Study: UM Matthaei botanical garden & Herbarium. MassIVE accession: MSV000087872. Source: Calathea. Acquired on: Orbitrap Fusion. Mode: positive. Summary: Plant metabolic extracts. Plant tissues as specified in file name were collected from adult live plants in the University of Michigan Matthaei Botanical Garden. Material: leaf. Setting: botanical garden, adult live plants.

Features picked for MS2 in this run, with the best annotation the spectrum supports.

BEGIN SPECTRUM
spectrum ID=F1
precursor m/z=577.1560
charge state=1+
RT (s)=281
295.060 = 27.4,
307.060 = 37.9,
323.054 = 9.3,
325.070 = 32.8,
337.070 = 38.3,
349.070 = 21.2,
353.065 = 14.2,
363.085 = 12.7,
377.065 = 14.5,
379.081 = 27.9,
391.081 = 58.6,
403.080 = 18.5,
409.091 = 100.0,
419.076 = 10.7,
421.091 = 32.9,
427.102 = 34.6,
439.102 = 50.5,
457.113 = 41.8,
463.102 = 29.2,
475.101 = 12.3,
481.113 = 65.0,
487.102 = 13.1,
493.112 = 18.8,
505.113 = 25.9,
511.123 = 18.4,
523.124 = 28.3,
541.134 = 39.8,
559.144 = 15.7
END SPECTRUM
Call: Ion formula C27H29O14+; adduct and structure open. (p = 1.00).
Assigned peaks: 295.060 = C17H11O5+; 307.060 = C18H11O5+; 323.054 = C18H11O6+; 325.070 = C18H13O6+; 337.070 = C19H13O6+; 349.070 = C20H13O6+; 353.065 = C19H13O7+; 363.085 = C21H15O6+; 379.081 = C21H15O7+; 409.091 = C22H17O8+; 427.102 = C22H19O9+; 439.102 = C23H19O9+; 457.113 = C23H21O10+; 463.102 = C25H19O9+; 475.101 = C26H19O9+; 481.113 = C25H21O10+; 487.102 = C27H19O9+; 493.112 = C26H21O10+; 505.113 = C27H21O10+; 511.123 = C26H23O11+; 523.124 = C27H23O11+; 541.134 = C27H25O12+; 559.144 = C27H27O13+
Possible structures for C27H30O15 [M+H-H2O]+ (probability): Vicenin 2, O=c1cc(-c2ccc(O)cc2)oc2c(C3OC(CO)C(O)C(O)C3O)c(O)c(C3OC(CO)C(O)C(O)C3O)c(O)c12 20%; O=c1c(-c2ccc(O)cc2)coc2c(C3OC(CO)C(O)C(O)C3O)c(O)c(C3OC(CO)C(O)C(O)C3O)c(O)c12 6%; none of these 74%

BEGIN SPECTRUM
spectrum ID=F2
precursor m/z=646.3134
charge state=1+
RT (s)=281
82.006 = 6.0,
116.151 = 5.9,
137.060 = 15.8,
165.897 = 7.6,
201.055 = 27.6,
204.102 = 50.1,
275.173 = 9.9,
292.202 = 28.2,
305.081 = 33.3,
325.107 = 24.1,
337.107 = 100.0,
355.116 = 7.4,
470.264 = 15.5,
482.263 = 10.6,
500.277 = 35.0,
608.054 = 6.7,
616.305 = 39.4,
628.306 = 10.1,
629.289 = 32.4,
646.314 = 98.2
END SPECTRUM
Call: C36H44N3O8+; most likely C36H43N3O8 as [M+H]+. No structure assigned. Likely class: 2-arylbenzofuran flavonoids. (p = 0.96).
Assigned peaks: 137.060 = C8H9O2+; 201.055 = C12H9O3+; 204.102 = C12H14NO2+; 292.202 = C16H26N3O2+; 305.081 = C19H13O4+; 325.107 = C19H17O5+; 337.107 = C20H17O5+; 355.116 = C15H19N2O8+; 470.264 = C26H36N3O5+; 500.277 = C27H38N3O6+; 616.305 = C35H42N3O7+; 628.306 = C36H42N3O7+; 629.289 = C36H41N2O8+; 646.314 = C36H44N3O8+ precursor

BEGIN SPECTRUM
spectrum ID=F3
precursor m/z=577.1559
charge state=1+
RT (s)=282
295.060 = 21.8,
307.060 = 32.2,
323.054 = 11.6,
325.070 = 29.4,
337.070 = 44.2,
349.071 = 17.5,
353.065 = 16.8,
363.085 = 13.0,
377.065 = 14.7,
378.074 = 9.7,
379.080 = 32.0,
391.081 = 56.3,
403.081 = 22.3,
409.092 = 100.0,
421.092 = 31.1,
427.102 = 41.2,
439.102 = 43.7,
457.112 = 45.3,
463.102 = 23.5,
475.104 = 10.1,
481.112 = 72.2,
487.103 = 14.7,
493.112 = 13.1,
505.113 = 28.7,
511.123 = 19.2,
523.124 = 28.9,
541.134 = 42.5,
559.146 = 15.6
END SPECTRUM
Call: Ion formula C27H29O14+; adduct and structure open. (p = 1.00).
Assigned peaks: 295.060 = C17H11O5+; 307.060 = C18H11O5+; 323.054 = C18H11O6+; 325.070 = C18H13O6+; 337.070 = C19H13O6+; 349.071 = C20H13O6+; 353.065 = C19H13O7+; 363.085 = C21H15O6+; 379.080 = C21H15O7+; 409.092 = C22H17O8+; 427.102 = C22H19O9+; 439.102 = C23H19O9+; 457.112 = C23H21O10+; 463.102 = C25H19O9+; 475.104 = C26H19O9+; 481.112 = C25H21O10+; 487.103 = C27H19O9+; 493.112 = C26H21O10+; 505.113 = C27H21O10+; 511.123 = C26H23O11+; 523.124 = C27H23O11+; 541.134 = C27H25O12+; 559.146 = C27H27O13+
Possible structures for C27H30O15 [M+H-H2O]+ (probability): Vicenin 2, O=c1cc(-c2ccc(O)cc2)oc2c(C3OC(CO)C(O)C(O)C3O)c(O)c(C3OC(CO)C(O)C(O)C3O)c(O)c12 20%; O=c1c(-c2ccc(O)cc2)coc2c(C3OC(CO)C(O)C(O)C3O)c(O)c(C3OC(CO)C(O)C(O)C3O)c(O)c12 6%; none of these 74%

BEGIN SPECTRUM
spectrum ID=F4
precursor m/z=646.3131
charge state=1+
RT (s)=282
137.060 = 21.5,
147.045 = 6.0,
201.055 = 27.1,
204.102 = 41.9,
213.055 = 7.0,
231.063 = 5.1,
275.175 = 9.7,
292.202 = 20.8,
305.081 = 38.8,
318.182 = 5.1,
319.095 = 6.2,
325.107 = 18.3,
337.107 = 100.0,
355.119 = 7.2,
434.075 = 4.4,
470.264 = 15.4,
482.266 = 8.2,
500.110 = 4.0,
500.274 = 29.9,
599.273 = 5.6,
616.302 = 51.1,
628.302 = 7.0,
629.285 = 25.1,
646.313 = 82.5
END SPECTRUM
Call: C36H44N3O8+; most likely C36H43N3O8 as [M+H]+. No structure assigned. Likely class: 2-arylbenzofuran flavonoids. (p = 0.95).
Assigned peaks: 137.060 = C8H9O2+; 147.045 = C9H7O2+; 201.055 = C12H9O3+; 204.102 = C12H14NO2+; 213.055 = C13H9O3+; 231.063 = C8H11N2O6+; 275.175 = C16H23N2O2+; 292.202 = C16H26N3O2+; 305.081 = C19H13O4+; 318.182 = C17H24N3O3+; 325.107 = C19H17O5+; 337.107 = C20H17O5+; 355.119 = C20H19O6+; 470.264 = C26H36N3O5+; 482.266 = C27H36N3O5+; 500.274 = C27H38N3O6+; 599.273 = C35H39N2O7+; 616.302 = C35H42N3O7+; 628.302 = C36H42N3O7+; 629.285 = C36H41N2O8+; 646.313 = C36H44N3O8+ precursor

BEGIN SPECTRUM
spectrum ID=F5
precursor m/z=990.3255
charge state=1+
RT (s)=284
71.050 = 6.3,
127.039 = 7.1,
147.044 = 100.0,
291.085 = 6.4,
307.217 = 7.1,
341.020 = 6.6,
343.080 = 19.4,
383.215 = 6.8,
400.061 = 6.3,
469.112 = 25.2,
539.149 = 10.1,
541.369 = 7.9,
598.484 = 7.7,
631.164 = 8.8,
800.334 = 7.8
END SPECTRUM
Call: No confident match or formula.

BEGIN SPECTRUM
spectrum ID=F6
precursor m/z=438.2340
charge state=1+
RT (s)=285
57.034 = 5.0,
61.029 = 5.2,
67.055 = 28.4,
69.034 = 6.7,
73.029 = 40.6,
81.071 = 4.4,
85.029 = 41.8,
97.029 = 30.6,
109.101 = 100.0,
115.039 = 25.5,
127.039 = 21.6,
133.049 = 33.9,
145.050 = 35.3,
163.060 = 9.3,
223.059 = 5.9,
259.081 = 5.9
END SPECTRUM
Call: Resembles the [M+NH4]+ spectrum of 1-Octen-3-yl primeveroside (C=CC(CCCCC)OC1OC(COC2OCC(O)C(O)C2O)C(O)C(O)C1O, m/z 440.2490); the precursor differs by -H2. So [M+NH4]+ of C19H32O10. Treat the relationship as a lead only.
Assigned peaks: 57.034 = C3H5O+; 61.029 = C2H5O2+; 67.055 = C5H7+; 69.034 = C4H5O+; 73.029 = C3H5O2+; 81.071 = C6H9+; 85.029 = C4H5O2+; 97.029 = C5H5O2+; 109.101 = C8H13+; 115.039 = C5H7O3+; 127.039 = C6H7O3+; 133.049 = C5H9O4+; 145.050 = C6H9O4+; 163.060 = C6H11O5+; 223.059 = C11H11O5+

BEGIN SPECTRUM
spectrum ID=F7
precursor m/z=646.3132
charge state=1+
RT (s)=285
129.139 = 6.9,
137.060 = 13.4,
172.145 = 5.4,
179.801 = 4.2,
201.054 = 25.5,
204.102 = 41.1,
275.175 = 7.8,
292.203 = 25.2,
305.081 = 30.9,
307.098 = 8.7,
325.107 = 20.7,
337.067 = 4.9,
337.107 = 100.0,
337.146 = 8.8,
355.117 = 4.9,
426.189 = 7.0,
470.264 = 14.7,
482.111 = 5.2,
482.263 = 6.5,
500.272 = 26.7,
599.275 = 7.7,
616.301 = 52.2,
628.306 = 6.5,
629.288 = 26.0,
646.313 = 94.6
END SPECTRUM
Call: C36H44N3O8+; most likely C36H43N3O8 as [M+H]+. No structure assigned. Likely class: 2-arylbenzofuran flavonoids. (p = 0.96).
Assigned peaks: 129.139 = C7H17N2+; 137.060 = C8H9O2+; 172.145 = C8H18N3O+; 201.054 = C12H9O3+; 204.102 = C12H14NO2+; 275.175 = C16H23N2O2+; 292.203 = C16H26N3O2+; 305.081 = C19H13O4+; 307.098 = C19H15O4+; 325.107 = C19H17O5+; 337.107 = C20H17O5+; 355.117 = C20H19O6+; 470.264 = C26H36N3O5+; 500.272 = C34H34N3O+; 599.275 = C35H39N2O7+; 616.301 = C35H42N3O7+; 628.306 = C36H42N3O7+; 629.288 = C36H41N2O8+; 646.313 = C36H44N3O8+ precursor

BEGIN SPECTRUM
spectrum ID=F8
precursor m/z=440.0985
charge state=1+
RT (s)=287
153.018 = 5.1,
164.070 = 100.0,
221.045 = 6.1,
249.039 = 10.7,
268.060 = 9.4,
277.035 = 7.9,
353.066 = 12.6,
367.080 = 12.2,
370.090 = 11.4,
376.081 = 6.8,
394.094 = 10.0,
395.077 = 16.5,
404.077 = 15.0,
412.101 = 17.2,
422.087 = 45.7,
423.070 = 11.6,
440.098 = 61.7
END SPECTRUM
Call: Ion formula C22H18NO9+; adduct and structure open. (p = 0.95).
Assigned peaks: 153.018 = C7H5O4+; 164.070 = C9H10NO2+; 221.045 = C11H9O5+; 249.039 = C12H9O6+; 268.060 = C15H10NO4+; 277.035 = C13H9O7+; 353.066 = C19H13O7+; 367.080 = C20H15O7+; 376.081 = C21H14NO6+; 394.094 = C21H16NO7+; 395.077 = C21H15O8+; 404.077 = C22H14NO7+; 412.101 = C21H18NO8+; 422.087 = C22H16NO8+; 423.070 = C22H15O9+; 440.098 = C22H18NO9+ precursor
